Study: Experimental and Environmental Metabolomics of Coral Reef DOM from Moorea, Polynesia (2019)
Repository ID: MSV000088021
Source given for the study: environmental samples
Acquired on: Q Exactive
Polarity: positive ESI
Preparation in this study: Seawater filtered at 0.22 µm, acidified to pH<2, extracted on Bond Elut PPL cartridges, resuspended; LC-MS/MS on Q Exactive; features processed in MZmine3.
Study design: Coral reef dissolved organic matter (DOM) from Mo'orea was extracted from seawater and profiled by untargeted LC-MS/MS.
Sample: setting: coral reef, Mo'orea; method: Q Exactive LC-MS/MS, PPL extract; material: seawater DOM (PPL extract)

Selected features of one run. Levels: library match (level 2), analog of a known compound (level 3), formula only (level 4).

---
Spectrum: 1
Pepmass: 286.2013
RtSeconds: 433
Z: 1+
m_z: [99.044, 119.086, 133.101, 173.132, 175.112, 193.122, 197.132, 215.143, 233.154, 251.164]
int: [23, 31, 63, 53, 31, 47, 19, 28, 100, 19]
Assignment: The ion is C15H28NO4+.
Peak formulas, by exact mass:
251.164 = C15H23O3+
233.154 = C15H21O2+
215.143 = C15H19O+
197.132 = C15H17+
193.122 = C12H17O2+
175.112 = C12H15O+
173.132 = C13H17+
133.101 = C10H13+
119.086 = C9H11+
99.044 = C5H7O2+

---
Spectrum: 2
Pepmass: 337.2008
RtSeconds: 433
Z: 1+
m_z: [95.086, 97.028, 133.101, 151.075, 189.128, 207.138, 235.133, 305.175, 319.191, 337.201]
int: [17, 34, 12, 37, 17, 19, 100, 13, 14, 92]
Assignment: The ion is C19H29O5+.
Peak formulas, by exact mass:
337.201 = C19H29O5+ (precursor)
319.191 = C19H27O4+
305.175 = C18H25O4+
235.133 = C14H19O3+
207.138 = C13H19O2+
189.128 = C13H17O+
151.075 = C9H11O2+
133.101 = C10H13+
97.028 = C5H5O2+
95.086 = C7H11+

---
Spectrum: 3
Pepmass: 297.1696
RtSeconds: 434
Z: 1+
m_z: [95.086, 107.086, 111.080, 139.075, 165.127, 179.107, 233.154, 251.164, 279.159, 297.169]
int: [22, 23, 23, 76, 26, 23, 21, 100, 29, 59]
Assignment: Ion C16H25O5+, likely [M+H]+ of C16H24O5; structure open.
Peak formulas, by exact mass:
297.169 = C16H25O5+ (precursor)
279.159 = C16H23O4+
251.164 = C15H23O3+
233.154 = C15H21O2+
179.107 = C11H15O2+
165.127 = C11H17O+
139.075 = C8H11O2+
111.080 = C7H11O+
107.086 = C8H11+
95.086 = C7H11+

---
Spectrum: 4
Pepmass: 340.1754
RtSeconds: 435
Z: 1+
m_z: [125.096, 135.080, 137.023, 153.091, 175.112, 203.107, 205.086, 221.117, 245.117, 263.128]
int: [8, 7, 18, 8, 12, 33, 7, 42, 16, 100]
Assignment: Ion C17H26NO6+, likely [M+NH4]+ of C17H22O6; structure open.
Peak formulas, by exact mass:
263.128 = C15H19O4+
245.117 = C15H17O3+
221.117 = C13H17O3+
205.086 = C12H13O3+
203.107 = C13H15O2+
175.112 = C12H15O+
153.091 = C9H13O2+
137.023 = C7H5O3+
135.080 = C9H11O+
125.096 = C8H13O+

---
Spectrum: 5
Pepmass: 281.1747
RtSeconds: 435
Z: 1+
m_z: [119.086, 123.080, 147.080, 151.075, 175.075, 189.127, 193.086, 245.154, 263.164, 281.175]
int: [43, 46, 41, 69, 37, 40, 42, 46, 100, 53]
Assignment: The ion is C16H25O4+.
Peak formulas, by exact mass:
281.175 = C16H25O4+ (precursor)
263.164 = C16H23O3+
245.154 = C16H21O2+
193.086 = C11H13O3+
189.127 = C13H17O+
151.075 = C9H11O2+
147.080 = C10H11O+
123.080 = C8H11O+
119.086 = C9H11+

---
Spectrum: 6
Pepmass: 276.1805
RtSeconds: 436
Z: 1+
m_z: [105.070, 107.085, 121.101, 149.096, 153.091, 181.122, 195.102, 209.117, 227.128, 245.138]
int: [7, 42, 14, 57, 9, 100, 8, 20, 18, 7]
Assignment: The ion is C13H26NO5+.
Peak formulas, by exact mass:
245.138 = C12H21O5+
227.128 = C12H19O4+
209.117 = C12H17O3+
195.102 = C11H15O3+
181.122 = C11H17O2+
149.096 = C10H13O+
107.085 = C8H11+
105.070 = C8H9+

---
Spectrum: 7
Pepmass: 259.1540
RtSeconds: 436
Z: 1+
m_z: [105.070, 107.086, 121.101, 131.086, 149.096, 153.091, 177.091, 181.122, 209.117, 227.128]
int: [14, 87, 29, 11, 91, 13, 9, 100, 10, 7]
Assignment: Ion C13H23O5+, likely [M+H]+ of C13H22O5; structure open.
Peak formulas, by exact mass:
227.128 = C12H19O4+
209.117 = C12H17O3+
181.122 = C11H17O2+
177.091 = C11H13O2+
153.091 = C9H13O2+
149.096 = C10H13O+
131.086 = C10H11+
107.086 = C8H11+
105.070 = C8H9+

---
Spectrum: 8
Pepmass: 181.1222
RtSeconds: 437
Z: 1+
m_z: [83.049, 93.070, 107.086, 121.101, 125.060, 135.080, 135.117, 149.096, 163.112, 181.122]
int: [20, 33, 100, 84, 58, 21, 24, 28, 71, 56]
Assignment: The ion is C11H17O2+. May be an in-source fragment of 6.
Peak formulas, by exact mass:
181.122 = C11H17O2+ (precursor)
163.112 = C11H15O+
149.096 = C10H13O+
135.117 = C10H15+
135.080 = C9H11O+
125.060 = C7H9O2+
107.086 = C8H11+
93.070 = C7H9+
83.049 = C5H7O+

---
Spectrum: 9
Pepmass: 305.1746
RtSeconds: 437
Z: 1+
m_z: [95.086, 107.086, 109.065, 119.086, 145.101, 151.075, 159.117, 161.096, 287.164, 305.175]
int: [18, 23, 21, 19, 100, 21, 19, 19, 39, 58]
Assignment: The ion is C18H25O4+.
Peak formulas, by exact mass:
305.175 = C18H25O4+ (precursor)
287.164 = C18H23O3+
161.096 = C11H13O+
159.117 = C12H15+
151.075 = C9H11O2+
145.101 = C11H13+
119.086 = C9H11+
109.065 = C7H9O+
107.086 = C8H11+
95.086 = C7H11+

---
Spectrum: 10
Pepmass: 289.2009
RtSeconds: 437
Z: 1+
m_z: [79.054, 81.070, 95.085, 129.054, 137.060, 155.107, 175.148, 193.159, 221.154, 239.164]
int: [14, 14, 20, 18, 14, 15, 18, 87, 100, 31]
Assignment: Ion C15H29O5+, likely [M+H]+ of C15H28O5; structure open.
Peak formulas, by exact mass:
239.164 = C14H23O3+
221.154 = C14H21O2+
193.159 = C13H21O+
175.148 = C13H19+
155.107 = C9H15O2+
137.060 = C8H9O2+
129.054 = C6H9O3+
95.085 = C7H11+
81.070 = C6H9+
79.054 = C6H7+

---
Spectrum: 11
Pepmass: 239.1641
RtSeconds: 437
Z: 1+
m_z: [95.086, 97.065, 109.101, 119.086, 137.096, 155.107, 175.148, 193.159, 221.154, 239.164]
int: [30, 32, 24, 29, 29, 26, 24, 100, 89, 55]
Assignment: The ion is C14H23O3+. May be an in-source fragment of 10.
Peak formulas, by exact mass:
239.164 = C14H23O3+ (precursor)
221.154 = C14H21O2+
193.159 = C13H21O+
175.148 = C13H19+
155.107 = C9H15O2+
137.096 = C9H13O+
119.086 = C9H11+
109.101 = C8H13+
97.065 = C6H9O+
95.086 = C7H11+

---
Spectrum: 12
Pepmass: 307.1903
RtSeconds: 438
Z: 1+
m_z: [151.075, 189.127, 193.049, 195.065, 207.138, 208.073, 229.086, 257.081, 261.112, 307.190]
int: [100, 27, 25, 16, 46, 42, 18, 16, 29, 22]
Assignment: The ion is C18H27O4+.
Peak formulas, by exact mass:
307.190 = C18H27O4+ (precursor)
208.073 = C11H12O4+•
207.138 = C13H19O2+
195.065 = C10H11O4+
193.049 = C10H9O4+
189.127 = C13H17O+
151.075 = C9H11O2+

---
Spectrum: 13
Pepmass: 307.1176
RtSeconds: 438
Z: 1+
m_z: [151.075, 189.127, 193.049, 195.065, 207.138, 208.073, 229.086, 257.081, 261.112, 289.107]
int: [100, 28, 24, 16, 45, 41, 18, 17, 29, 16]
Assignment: The ion is C16H19O6+.
Peak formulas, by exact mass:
289.107 = C16H17O5+
261.112 = C15H17O4+
257.081 = C15H13O4+
229.086 = C14H13O3+
208.073 = C11H12O4+•
207.138 = C13H19O2+
195.065 = C10H11O4+
193.049 = C10H9O4+
189.127 = C13H17O+
151.075 = C9H11O2+

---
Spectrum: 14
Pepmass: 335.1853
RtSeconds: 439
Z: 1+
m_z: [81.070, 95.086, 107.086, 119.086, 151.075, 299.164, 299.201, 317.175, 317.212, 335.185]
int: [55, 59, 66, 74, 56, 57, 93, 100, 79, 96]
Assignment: The ion is C19H27O5+.
Peak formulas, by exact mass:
335.185 = C19H27O5+ (precursor)
317.175 = C19H25O4+
299.164 = C19H23O3+
151.075 = C9H11O2+
119.086 = C9H11+
107.086 = C8H11+
95.086 = C7H11+
81.070 = C6H9+

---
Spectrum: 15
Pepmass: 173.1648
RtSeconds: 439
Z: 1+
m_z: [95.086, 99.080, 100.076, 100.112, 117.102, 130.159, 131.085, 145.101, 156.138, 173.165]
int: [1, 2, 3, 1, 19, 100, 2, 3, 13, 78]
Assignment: Ion C9H21N2O+, likely [M+H]+ of C9H20N2O; structure open.
Peak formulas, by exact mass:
173.165 = C9H21N2O+ (precursor)
156.138 = C9H18NO+
130.159 = C8H20N+
117.102 = C5H13N2O+
Chance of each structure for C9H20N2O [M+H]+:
0.46 1,1-dibutylurea, CCCCN(CCCC)C(N)=O
0.54 something else

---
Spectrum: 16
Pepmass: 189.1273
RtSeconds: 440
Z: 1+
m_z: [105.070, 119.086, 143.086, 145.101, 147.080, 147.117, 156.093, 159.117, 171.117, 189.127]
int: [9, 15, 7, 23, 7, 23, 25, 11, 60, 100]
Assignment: The ion is C13H17O+. May be an in-source fragment of 12.
Peak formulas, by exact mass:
189.127 = C13H17O+ (precursor)
171.117 = C13H15+
159.117 = C12H15+
156.093 = C12H12+•
147.117 = C11H15+
147.080 = C10H11O+
145.101 = C11H13+
143.086 = C11H11+
119.086 = C9H11+
105.070 = C8H9+

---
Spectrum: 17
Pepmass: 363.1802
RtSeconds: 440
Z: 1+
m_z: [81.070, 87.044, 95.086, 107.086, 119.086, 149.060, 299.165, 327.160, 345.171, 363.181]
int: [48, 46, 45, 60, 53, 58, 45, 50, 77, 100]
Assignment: Ion C20H27O6+, likely [M+H]+ of C20H26O6; structure open.
Peak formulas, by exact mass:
363.181 = C20H27O6+ (precursor)
345.171 = C20H25O5+
327.160 = C20H23O4+
149.060 = C9H9O2+
119.086 = C9H11+
107.086 = C8H11+
95.086 = C7H11+
87.044 = C4H7O2+
81.070 = C6H9+

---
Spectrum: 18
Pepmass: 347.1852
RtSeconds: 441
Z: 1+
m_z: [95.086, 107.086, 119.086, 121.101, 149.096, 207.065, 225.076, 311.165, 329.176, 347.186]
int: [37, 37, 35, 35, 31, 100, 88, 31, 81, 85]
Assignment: The ion is C20H27O5+.
Peak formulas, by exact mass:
347.186 = C20H27O5+ (precursor)
311.165 = C20H23O3+
225.076 = C11H13O5+
207.065 = C11H11O4+
149.096 = C10H13O+
119.086 = C9H11+
107.086 = C8H11+
95.086 = C7H11+

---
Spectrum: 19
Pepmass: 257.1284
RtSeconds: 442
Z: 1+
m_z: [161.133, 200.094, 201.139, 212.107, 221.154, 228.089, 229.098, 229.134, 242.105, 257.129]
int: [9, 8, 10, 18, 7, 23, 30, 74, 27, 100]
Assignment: The ion is C15H17N2O2+.
Peak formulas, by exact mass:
257.129 = C15H17N2O2+ (precursor)
242.105 = C14H14N2O2+•
229.134 = C14H17N2O+
229.098 = C13H13N2O2+
228.089 = C13H12N2O2+•
212.107 = C14H14NO+
201.139 = C13H17N2+
200.094 = C12H12N2O+•
161.133 = C12H17+

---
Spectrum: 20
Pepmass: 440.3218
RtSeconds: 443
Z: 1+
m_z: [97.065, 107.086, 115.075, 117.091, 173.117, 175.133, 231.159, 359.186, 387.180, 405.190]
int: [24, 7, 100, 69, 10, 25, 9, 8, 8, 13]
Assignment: Ion C21H46NO8+, likely [M+NH4]+ of C21H42O8; structure open.
Peak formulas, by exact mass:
231.159 = C12H23O4+
175.133 = C9H19O3+
173.117 = C9H17O3+
117.091 = C6H13O2+
115.075 = C6H11O2+
107.086 = C8H11+
97.065 = C6H9O+

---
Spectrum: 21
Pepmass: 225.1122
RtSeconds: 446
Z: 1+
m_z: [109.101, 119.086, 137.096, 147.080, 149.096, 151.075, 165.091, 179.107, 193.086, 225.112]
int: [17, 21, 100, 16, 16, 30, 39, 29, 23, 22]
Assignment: Ion C12H17O4+, likely [M+H]+ of C12H16O4; structure open.
Peak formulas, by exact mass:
225.112 = C12H17O4+ (precursor)
193.086 = C11H13O3+
179.107 = C11H15O2+
165.091 = C10H13O2+
151.075 = C9H11O2+
149.096 = C10H13O+
147.080 = C10H11O+
137.096 = C9H13O+
119.086 = C9H11+
109.101 = C8H13+
Chance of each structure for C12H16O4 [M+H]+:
0.06 methyl 5-methyl-2,6-dioxobicyclo[3.3.1]nonane-1-carboxylate, COC(=O)C12CCC(=O)C(C)(CCC1=O)C2
0.04 C=C(C)C1(C(=O)OC)CCC(=O)C(C)C1=O
0.90 something else

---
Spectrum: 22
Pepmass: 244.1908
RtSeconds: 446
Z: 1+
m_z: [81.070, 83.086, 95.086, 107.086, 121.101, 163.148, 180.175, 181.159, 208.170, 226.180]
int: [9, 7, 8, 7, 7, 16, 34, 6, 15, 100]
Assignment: Ion C13H26NO3+, likely [M+H]+ of C13H25NO3; structure open. Class: Fatty Acyls.
Peak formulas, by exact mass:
226.180 = C13H24NO2+
208.170 = C13H22NO+
181.159 = C12H21O+
180.175 = C12H22N+
163.148 = C12H19+
107.086 = C8H11+
95.086 = C7H11+
83.086 = C6H11+
81.070 = C6H9+
Chance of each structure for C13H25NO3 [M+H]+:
0.21 13-amino-13-oxotridecanoic acid, NC(=O)CCCCCCCCCCCC(=O)O (in silico)
0.79 something else

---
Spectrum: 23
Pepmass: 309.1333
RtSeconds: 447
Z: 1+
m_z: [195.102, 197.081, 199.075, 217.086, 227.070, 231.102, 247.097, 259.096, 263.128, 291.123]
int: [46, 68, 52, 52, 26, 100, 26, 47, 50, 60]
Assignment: Ion C16H21O6+, likely [M+H]+ of C16H20O6; structure open. Class: Prenol lipids.
Peak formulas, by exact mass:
291.123 = C16H19O5+
263.128 = C15H19O4+
259.096 = C15H15O4+
247.097 = C14H15O4+
231.102 = C14H15O3+
227.070 = C14H11O3+
217.086 = C13H13O3+
199.075 = C13H11O2+
197.081 = C10H13O4+
195.102 = C11H15O3+
Chance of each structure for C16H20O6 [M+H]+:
0.30 COC1=C(OC)C(=O)C(CCC2(C)CCC(=O)O2)=C(C)C1=O
0.17 COC1=C(OC)C(=O)C(CC=C(C)CCC(=O)O)=C(C)C1=O
0.09 COCC12C(=O)C(OC)=CC(=O)C1CC=C(C)C2CC(=O)O
0.04 C=CCC1=C(C(C)(C)CC(=O)O)C(=O)C(OC)=C(OC)C1=O
0.40 something else

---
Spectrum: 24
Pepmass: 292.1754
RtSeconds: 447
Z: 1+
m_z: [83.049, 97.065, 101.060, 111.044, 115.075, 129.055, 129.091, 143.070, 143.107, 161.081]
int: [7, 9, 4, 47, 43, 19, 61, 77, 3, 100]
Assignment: Ion C13H26NO6+, likely [M+NH4]+ of C13H22O6; structure open.
Peak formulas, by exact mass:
161.081 = C7H13O4+
143.070 = C7H11O3+
129.091 = C7H13O2+
129.055 = C6H9O3+
115.075 = C6H11O2+
111.044 = C6H7O2+
97.065 = C6H9O+
83.049 = C5H7O+
Chance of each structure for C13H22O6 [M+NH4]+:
0.07 COC(=O)CCCCC(=O)OCCCCCC(=O)O (in silico)
0.03 O=C(O)CCCCCOC(=O)CCCCCC(=O)O (in silico)
0.90 something else

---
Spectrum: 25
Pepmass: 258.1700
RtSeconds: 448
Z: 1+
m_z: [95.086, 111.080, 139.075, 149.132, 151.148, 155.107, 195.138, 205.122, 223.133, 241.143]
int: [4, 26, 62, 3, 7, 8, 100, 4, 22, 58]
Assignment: The ion is C13H24NO4+.
Peak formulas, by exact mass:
241.143 = C13H21O4+
223.133 = C13H19O3+
205.122 = C13H17O2+
195.138 = C12H19O2+
155.107 = C9H15O2+
151.148 = C11H19+
139.075 = C8H11O2+
111.080 = C7H11O+

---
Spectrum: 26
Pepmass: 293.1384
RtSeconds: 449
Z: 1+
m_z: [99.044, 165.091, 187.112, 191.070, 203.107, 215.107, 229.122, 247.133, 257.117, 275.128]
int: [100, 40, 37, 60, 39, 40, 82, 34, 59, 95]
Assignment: The ion is C16H21O5+.
Peak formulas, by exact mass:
275.128 = C16H19O4+
257.117 = C16H17O3+
247.133 = C15H19O3+
229.122 = C15H17O2+
215.107 = C14H15O2+
203.107 = C13H15O2+
191.070 = C11H11O3+
187.112 = C13H15O+
165.091 = C10H13O2+
99.044 = C5H7O2+

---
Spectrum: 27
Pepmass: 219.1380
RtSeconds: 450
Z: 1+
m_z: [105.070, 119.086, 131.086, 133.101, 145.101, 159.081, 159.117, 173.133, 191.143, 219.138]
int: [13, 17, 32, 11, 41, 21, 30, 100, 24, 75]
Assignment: Level 3: related to the [M+H-H2O]+ ion of parthenolide, C=C1C(=O)OC2C1CCC(C)=CCCC1(C)OC21, with -C (-12.0000 Da). (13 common, 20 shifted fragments) That gives C14H19O2+. The formula is firmer than the structure.
Peak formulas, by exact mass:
219.138 = C14H19O2+ (precursor)
191.143 = C13H19O+
173.133 = C13H17+
159.117 = C12H15+
159.081 = C11H11O+
145.101 = C11H13+
133.101 = C10H13+
131.086 = C10H11+
119.086 = C9H11+
105.070 = C8H9+

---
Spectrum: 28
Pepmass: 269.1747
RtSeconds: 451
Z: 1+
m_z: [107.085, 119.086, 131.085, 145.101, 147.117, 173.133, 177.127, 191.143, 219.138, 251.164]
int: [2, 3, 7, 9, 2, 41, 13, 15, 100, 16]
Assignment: Ion C15H25O4+, likely [M+H]+ of C15H24O4; structure open.
Peak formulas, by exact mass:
251.164 = C15H23O3+
219.138 = C14H19O2+
191.143 = C13H19O+
177.127 = C12H17O+
173.133 = C13H17+
145.101 = C11H13+
131.085 = C10H11+

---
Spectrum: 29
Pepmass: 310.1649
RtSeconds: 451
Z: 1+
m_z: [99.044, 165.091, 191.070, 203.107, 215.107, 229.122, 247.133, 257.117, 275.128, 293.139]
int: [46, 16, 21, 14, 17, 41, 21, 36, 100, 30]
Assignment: Ion C16H24NO5+, likely [M+NH4]+ of C16H20O5; structure open.
Peak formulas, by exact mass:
293.139 = C16H21O5+
275.128 = C16H19O4+
257.117 = C16H17O3+
247.133 = C15H19O3+
229.122 = C15H17O2+
215.107 = C14H15O2+
203.107 = C13H15O2+
191.070 = C11H11O3+
165.091 = C10H13O2+
99.044 = C5H7O2+

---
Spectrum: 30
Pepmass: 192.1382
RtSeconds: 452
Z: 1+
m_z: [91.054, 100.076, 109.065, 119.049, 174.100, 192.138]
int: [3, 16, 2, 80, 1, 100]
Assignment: DEET, CCN(CC)C(=O)c1cccc(C)c1; C12H17NO, [M+H]+. No standard was run.
Peak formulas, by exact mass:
192.138 = C12H18NO+ (precursor)
119.049 = C8H7O+
100.076 = C5H10NO+
Chance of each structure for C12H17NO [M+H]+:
0.94 DEET, CCN(CC)C(=O)c1cccc(C)c1
0.06 something else

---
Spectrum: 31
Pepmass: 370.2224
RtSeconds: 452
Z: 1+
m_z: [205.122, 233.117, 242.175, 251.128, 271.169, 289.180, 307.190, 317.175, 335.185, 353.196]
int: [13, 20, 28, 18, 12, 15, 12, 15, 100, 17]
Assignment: The ion is C19H32NO6+.
Peak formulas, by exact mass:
353.196 = C19H29O6+
335.185 = C19H27O5+
317.175 = C19H25O4+
307.190 = C18H27O4+
289.180 = C18H25O3+
271.169 = C18H23O2+
251.128 = C14H19O4+
242.175 = C13H24NO3+
205.122 = C13H17O2+

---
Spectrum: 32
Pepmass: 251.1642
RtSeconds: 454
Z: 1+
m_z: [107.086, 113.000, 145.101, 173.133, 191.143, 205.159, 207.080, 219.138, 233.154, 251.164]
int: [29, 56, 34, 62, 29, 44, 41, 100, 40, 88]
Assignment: The ion is C15H23O3+. Co-elutes with 28, which gives this ion as a fragment: possibly formed in the source.
Peak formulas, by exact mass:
251.164 = C15H23O3+ (precursor)
233.154 = C15H21O2+
219.138 = C14H19O2+
205.159 = C14H21O+
191.143 = C13H19O+
173.133 = C13H17+
145.101 = C11H13+
107.086 = C8H11+

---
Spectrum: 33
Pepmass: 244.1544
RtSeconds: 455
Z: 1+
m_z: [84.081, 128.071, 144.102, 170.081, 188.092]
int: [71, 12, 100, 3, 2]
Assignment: [M+H]+, C12H21NO4, CCC(C)OC(=O)N1CCCCC1CC(=O)O, Icaridin acid [level 2] Isomers are not excluded.
Peak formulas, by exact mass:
188.092 = C8H14NO4+
170.081 = C8H12NO3+
144.102 = C7H14NO2+
128.071 = C6H10NO2+
84.081 = C5H10N+ tetrahydropyridinium (piperidine type)

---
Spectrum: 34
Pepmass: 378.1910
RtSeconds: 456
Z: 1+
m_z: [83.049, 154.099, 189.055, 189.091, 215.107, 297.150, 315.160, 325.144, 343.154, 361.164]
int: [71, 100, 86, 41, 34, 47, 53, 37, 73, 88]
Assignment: Ion C20H28NO6+, likely [M+NH4]+ of C20H24O6; structure open.
Peak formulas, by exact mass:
361.164 = C20H25O6+
343.154 = C20H23O5+
325.144 = C20H21O4+
315.160 = C19H23O4+
215.107 = C14H15O2+
189.091 = C12H13O2+
189.055 = C11H9O3+
83.049 = C5H7O+

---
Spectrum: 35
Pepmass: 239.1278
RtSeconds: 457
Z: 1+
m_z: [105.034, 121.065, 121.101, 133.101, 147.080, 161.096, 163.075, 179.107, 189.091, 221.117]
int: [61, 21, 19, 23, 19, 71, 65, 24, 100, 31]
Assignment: The ion is C13H19O4+. Class: Benzene and substituted derivatives.
Peak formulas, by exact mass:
221.117 = C13H17O3+
189.091 = C12H13O2+
179.107 = C11H15O2+
163.075 = C10H11O2+
161.096 = C11H13O+
147.080 = C10H11O+
133.101 = C10H13+
121.065 = C8H9O+
105.034 = C7H5O+

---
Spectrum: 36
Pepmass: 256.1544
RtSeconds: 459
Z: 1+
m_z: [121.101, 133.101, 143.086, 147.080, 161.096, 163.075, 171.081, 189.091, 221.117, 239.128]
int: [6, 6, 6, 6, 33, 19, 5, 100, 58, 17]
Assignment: Ion C13H22NO4+, likely [M+NH4]+ of C13H18O4; structure open.
Peak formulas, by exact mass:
239.128 = C13H19O4+
221.117 = C13H17O3+
189.091 = C12H13O2+
171.081 = C12H11O+
163.075 = C10H11O2+
161.096 = C11H13O+
147.080 = C10H11O+
143.086 = C11H11+
133.101 = C10H13+
Chance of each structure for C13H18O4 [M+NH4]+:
0.17 methyl 2-[3-oxo-2-[(E)-4-oxopent-2-enyl]cyclopentyl]acetate, COC(=O)CC1CCC(=O)C1CC=CC(C)=O
0.83 something else

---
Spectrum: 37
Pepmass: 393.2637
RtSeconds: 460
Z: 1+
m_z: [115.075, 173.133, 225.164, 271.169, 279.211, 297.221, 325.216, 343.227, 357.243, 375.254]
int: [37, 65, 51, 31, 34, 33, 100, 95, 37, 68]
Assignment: The ion is C23H37O5+.
Peak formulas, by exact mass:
375.254 = C23H35O4+
357.243 = C23H33O3+
343.227 = C22H31O3+
325.216 = C22H29O2+
297.221 = C21H29O+
279.211 = C21H27+
173.133 = C13H17+
115.075 = C6H11O2+

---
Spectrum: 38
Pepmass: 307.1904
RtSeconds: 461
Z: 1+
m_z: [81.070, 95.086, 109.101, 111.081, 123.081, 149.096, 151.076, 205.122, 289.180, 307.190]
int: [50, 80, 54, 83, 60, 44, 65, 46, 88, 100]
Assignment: The ion is C18H27O4+.
Peak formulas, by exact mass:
307.190 = C18H27O4+ (precursor)
289.180 = C18H25O3+
205.122 = C13H17O2+
151.076 = C9H11O2+
149.096 = C10H13O+
123.081 = C8H11O+
111.081 = C7H11O+
109.101 = C8H13+
95.086 = C7H11+
81.070 = C6H9+
